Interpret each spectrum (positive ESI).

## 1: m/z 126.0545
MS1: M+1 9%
53.038	9	C4H5+ loss of C2H3NO2
55.054	4	C4H7+ loss of C2HNO2
56.049	8	C3H6N+ loss of C3H2O2
70.065	4	C4H8N+ loss of C2O2
71.012	9	C3H3O2+ loss of C3H5N
80.049	7	C5H6N+ loss of CH2O2
81.033	6	C5H5O+ loss of CH3NO
84.044	6	C4H6NO+ loss of C2H2O
108.044	4	C6H6NO+ loss of H2O
126.054	100	C6H8NO2+ (precursor)
Assignment: The ion is C6H8NO2+. Elutes at 4.8 min. Energy setting: 35.

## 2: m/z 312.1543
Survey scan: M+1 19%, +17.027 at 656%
60.044	84	C2H6NO+
84.044	34	C4H6NO+
86.096	100	C5H12N+
88.039	20	C3H6NO2+
197.128	43	C10H17N2O2+ loss of C4H5NO3
217.829	15
Assignment: The ion is C14H22N3O5+. Elutes at 4.8 min. Energy setting: 35.

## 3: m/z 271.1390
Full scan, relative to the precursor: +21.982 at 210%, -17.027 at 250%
70.065	100	C4H8N+
100.866	3
145.928	3
155.081	12	C7H11N2O2+ loss of C4H8N2O2
183.076	34	C8H11N2O3+ loss of C3H8N2O
226.118	5	C10H16N3O3+ loss of CH3NO
Assignment: Ion C11H19N4O4+, likely [M+H]+ of C11H18N4O4; structure open. Elutes at 4.9 min. Energy setting: 35.
Ranked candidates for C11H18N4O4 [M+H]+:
- CC(NC(=O)C1CCCN1C(=O)CNC=O)C(N)=O (in silico) 0.11
- CC(NC(=O)CNC(=O)C1CCCN1C=O)C(N)=O (in silico) 0.08
- other 0.81

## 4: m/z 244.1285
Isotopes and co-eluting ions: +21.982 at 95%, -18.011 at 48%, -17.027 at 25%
68.049	5	C4H6N+ loss of C6H12N2O4
70.065	5	C4H8N+ loss of C6H10N2O4
86.060	100	C4H8NO+ loss of C6H10N2O3
94.024	5
103.865	4
142.086	38	C7H12NO2+ loss of C3H6N2O2
170.081	20	C8H12NO3+ loss of C2H6N2O
Assignment: Ion C10H18N3O4+, likely [M+H]+ of C10H17N3O4; structure open. Elutes at 4.9 min. Energy setting: 35.

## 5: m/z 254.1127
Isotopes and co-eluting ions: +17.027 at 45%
58.079	4
61.965	5
70.065	100	C4H8N+ loss of C7H8N2O4
86.876	4
89.977	4
109.062	6
155.081	4	C7H11N2O2+ loss of C4H5NO2
172.139	4
183.076	16	C8H11N2O3+ loss of C3H5NO
Assignment: The ion is C11H16N3O4+. Class: Carboxylic acids and derivatives. Elutes at 4.9 min. Energy setting: 35.

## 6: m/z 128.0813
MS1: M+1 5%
56.049	3
69.033	15	C4H5O+ loss of CH5N3
83.060	3
86.060	100	C4H8NO+ loss of CH2N2
111.055	11	C5H7N2O+ loss of NH3
128.081	44	C5H10N3O+ (precursor)
Assignment: The ion is C5H10N3O+. Elutes at 4.9 min. Energy setting: 35.
Ranked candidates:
- 4-guanidinobutanoic acid, NC(N)=NCCCC(=O)O as [M+H-H2O]+ 0.07
- NC1=NCCCC(=O)N1 as [M+H]+ (in silico) 0.04
- other 0.89

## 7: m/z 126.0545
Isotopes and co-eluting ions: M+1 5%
53.038	8	C4H5+ loss of C2H3NO2
54.034	4	C3H4N+ loss of C3H4O2
56.049	5	C3H6N+ loss of C3H2O2
70.065	3	C4H8N+ loss of C2O2
71.012	8	C3H3O2+ loss of C3H5N
80.049	3	C5H6N+ loss of CH2O2
81.033	7	C5H5O+ loss of CH3NO
98.059	3	C5H8NO+ loss of CO
108.044	5	C6H6NO+ loss of H2O
126.054	100	C6H8NO2+ (precursor)
Assignment: The ion is C6H8NO2+. Elutes at 4.9 min. Energy setting: 35.

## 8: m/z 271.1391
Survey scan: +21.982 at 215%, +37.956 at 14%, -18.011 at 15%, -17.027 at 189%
70.065	100	C4H8N+
83.961	4
89.124	5
155.081	7	C7H11N2O2+ loss of C4H8N2O2
169.096	5	C8H13N2O2+ loss of C3H6N2O2
172.107	11	C7H14N3O2+ loss of C4H5NO2
183.076	22	C8H11N2O3+ loss of C3H8N2O
197.092	6	C9H13N2O3+ loss of C2H6N2O
Assignment: Ion C11H19N4O4+, likely [M+H]+ of C11H18N4O4; structure open. Elutes at 4.9 min. Energy setting: 35.
Ranked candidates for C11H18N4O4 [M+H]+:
- CC(NC(=O)C1CCCN1C(=O)CNC=O)C(N)=O (in silico) 0.11
- CC(NC(=O)CNC(=O)C1CCCN1C=O)C(N)=O (in silico) 0.08
- other 0.81

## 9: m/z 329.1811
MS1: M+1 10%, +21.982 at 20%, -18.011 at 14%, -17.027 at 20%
60.044	100	C2H6NO+
84.044	26	C4H6NO+
86.060	22	C4H8NO+
86.096	66	C5H12N+
98.984	33
105.065	70	C3H9N2O2+
131.081	37	C5H11N2O2+ loss of C9H14N2O3
197.128	48	C10H17N2O2+ loss of C4H8N2O3
225.123	11	C11H17N2O3+ loss of C3H8N2O2
311.170	10	C14H23N4O4+ loss of H2O
Assignment: Ion C14H25N4O5+, likely [M+H]+ of C14H24N4O5; structure open. Elutes at 4.9 min. Energy setting: 35.
Ranked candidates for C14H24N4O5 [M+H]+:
- CC(C)CC(NC(=O)C1CCC(=O)N1)C(=O)NC(CO)C(N)=O (in silico) 0.15
- other 0.85

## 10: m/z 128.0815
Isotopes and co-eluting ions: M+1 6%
56.049	2
69.033	16	C4H5O+ loss of CH5N3
83.060	4
86.060	100	C4H8NO+ loss of CH2N2
111.055	11	C5H7N2O+ loss of NH3
128.081	43	C5H10N3O+ (precursor)
Assignment: The ion is C5H10N3O+. Elutes at 4.9 min. Energy setting: 35.
Ranked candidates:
- 4-guanidinobutanoic acid, NC(N)=NCCCC(=O)O as [M+H-H2O]+ 0.07
- NC1=NCCCC(=O)N1 as [M+H]+ (in silico) 0.04
- other 0.89

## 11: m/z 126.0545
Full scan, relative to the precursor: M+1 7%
53.038	10	C4H5+ loss of C2H3NO2
54.034	5	C3H4N+ loss of C3H4O2
56.049	6	C3H6N+ loss of C3H2O2
68.997	3	C3HO2+ loss of C3H7N
70.065	5	C4H8N+ loss of C2O2
71.012	6	C3H3O2+ loss of C3H5N
80.049	5	C5H6N+ loss of CH2O2
81.033	4	C5H5O+ loss of CH3NO
108.044	5	C6H6NO+ loss of H2O
126.054	100	C6H8NO2+ (precursor)
Assignment: Ion C6H8NO2+, likely [M+H]+ of C6H7NO2; structure open. Elutes at 5.0 min. Energy setting: 35.
Ranked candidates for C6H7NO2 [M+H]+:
- 2-methyl-4H-1,4-oxazepin-5-one, CC1=CNC(=O)C=CO1 0.06
- Cc1occc(=O)c1N (in silico) 0.04
- Cc1c(N)occc1=O (in silico) 0.03
- other 0.87

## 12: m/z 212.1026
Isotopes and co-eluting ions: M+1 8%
70.065	100	C4H8N+ loss of C5H6N2O3
89.950	6
98.060	55	C5H8NO+ loss of C4H6N2O2
110.044	8
115.050	7	C4H7N2O2+ loss of C5H7NO
197.132	17
212.102	24	C9H14N3O3+ (precursor)
Assignment: The ion is C9H14N3O3+. Elutes at 5.0 min. Energy setting: 35.

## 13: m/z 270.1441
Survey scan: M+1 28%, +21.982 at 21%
70.065	100	C4H8N+
98.060	9	C5H8NO+ loss of C7H12N2O3
108.975	4
127.086	5	C6H11N2O+ loss of C6H9NO3
155.081	8	C7H11N2O2+ loss of C5H9NO2
166.084	4
183.076	12	C8H11N2O3+ loss of C4H9NO
185.128	6	C9H17N2O2+ loss of C3H3NO2
199.130	4
206.231	4
Assignment: Ion C12H20N3O4+, likely [M+H]+ of C12H19N3O4; structure open. Elutes at 5.0 min. Energy setting: 35.

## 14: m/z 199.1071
55.054	14	C4H7+ loss of C5H8N2O3
70.065	8	C4H8N+ loss of C5H7NO3
72.044	16	C3H6NO+ loss of C6H9NO2
74.096	100	C4H12N+ loss of C5H3NO3
83.085	9	C6H11+ loss of C3H4N2O3
84.044	41	C4H6NO+ loss of C5H9NO2
88.075	24	C4H10NO+ loss of C5H5NO2
100.075	32	C5H10NO+ loss of C4H5NO2
170.084	7
199.107	12	C9H15N2O3+ (precursor)
Assignment: The ion is C9H15N2O3+. Elutes at 5.0 min. Energy setting: 35.
Ranked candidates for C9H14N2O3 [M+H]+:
- 5-(morpholine-4-carbonyl)pyrrolidin-2-one, O=C1CCC(C(=O)N2CCOCC2)N1 0.46
- 5-(oxazinane-2-carbonyl)pyrrolidin-2-one, O=C1CCC(C(=O)N2CCCCO2)N1 0.06
- other 0.48

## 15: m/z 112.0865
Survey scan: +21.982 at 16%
54.033	10	C3H4N+ loss of C2H6N2
64.903	8
68.049	23	C4H6N+ loss of CH4N2
70.065	52	C4H8N+ loss of CH2N2
78.033	21
95.060	59	C5H7N2+ loss of NH3
96.044	58
112.086	100	C5H10N3+ (precursor)
Assignment: The ion is C5H10N3+. Possibly formed in the source. Elutes at 5.0 min. Energy setting: 35.

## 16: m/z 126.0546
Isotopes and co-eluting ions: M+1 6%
54.901	2
56.049	3
57.034	2
69.033	16	C4H5O+ loss of C2H3NO
83.060	5
86.060	100
101.070	2
111.055	9
Assignment: The ion is C6H8NO2+. Elutes at 5.0 min. Energy setting: 35.

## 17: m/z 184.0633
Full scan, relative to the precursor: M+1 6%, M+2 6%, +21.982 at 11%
60.080	10	C3H10N+ loss of C2H4O4S
84.044	3
86.096	6	C5H12N+ loss of H2O4S
101.141	2
104.106	100	C5H14NO+ loss of SO3
118.007	3
131.824	3
139.123	4
184.063	30	C5H14NO4S+ (precursor)
Assignment: The ion is C5H14NO4S+. Class: Organic sulfuric acids and derivatives. Elutes at 5.0 min. Energy setting: 35.

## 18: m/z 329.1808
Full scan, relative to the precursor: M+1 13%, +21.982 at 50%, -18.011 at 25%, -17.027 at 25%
60.044	46	C2H6NO+
70.065	15	C4H8N+
84.044	16	C4H6NO+
86.060	64	C4H8NO+
86.096	55	C5H12N+
98.984	47
105.065	22	C3H9N2O2+
131.081	100	C5H11N2O2+ loss of C9H14N2O3
197.128	19	C10H17N2O2+ loss of C4H8N2O3
268.262	10
Assignment: Ion C14H25N4O5+, likely [M+H]+ of C14H24N4O5; structure open. Elutes at 5.0 min. Energy setting: 35.

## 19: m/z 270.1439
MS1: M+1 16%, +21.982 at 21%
68.049	3
70.065	100	C4H8N+
88.075	5	C4H10NO+ loss of C8H10N2O3
104.105	3
127.086	7	C6H11N2O+ loss of C6H9NO3
155.081	7	C7H11N2O2+ loss of C5H9NO2
183.076	14	C8H11N2O3+ loss of C4H9NO
185.127	7	C9H17N2O2+ loss of C3H3NO2
242.149	4
270.144	4	C12H20N3O4+ (precursor)
Assignment: Ion C12H20N3O4+, likely [M+H]+ of C12H19N3O4; structure open. Elutes at 5.0 min. Energy setting: 35.

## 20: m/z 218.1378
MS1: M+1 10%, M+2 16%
85.028	100	C4H5O2+ loss of C6H15NO2
159.065	11	C7H11O4+ loss of C3H9N
187.105	6
218.138	13	C10H20NO4+ (precursor)
Assignment: The ion is C10H20NO4+. Elutes at 5.0 min. Energy setting: 35.

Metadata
Organism or sample type: Homo sapiens
Acquired on: Obitrap ID-X Tribrid
Study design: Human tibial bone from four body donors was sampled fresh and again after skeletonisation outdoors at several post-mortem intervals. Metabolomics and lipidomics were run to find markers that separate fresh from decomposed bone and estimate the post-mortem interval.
Clinical group: deceased body donor
Decomposition stage: Fresh
Time: 2-10 days (fresh, pre-placement)
Method: HILIC, positive ESI, metabolomics
Material: tibial bone
Title: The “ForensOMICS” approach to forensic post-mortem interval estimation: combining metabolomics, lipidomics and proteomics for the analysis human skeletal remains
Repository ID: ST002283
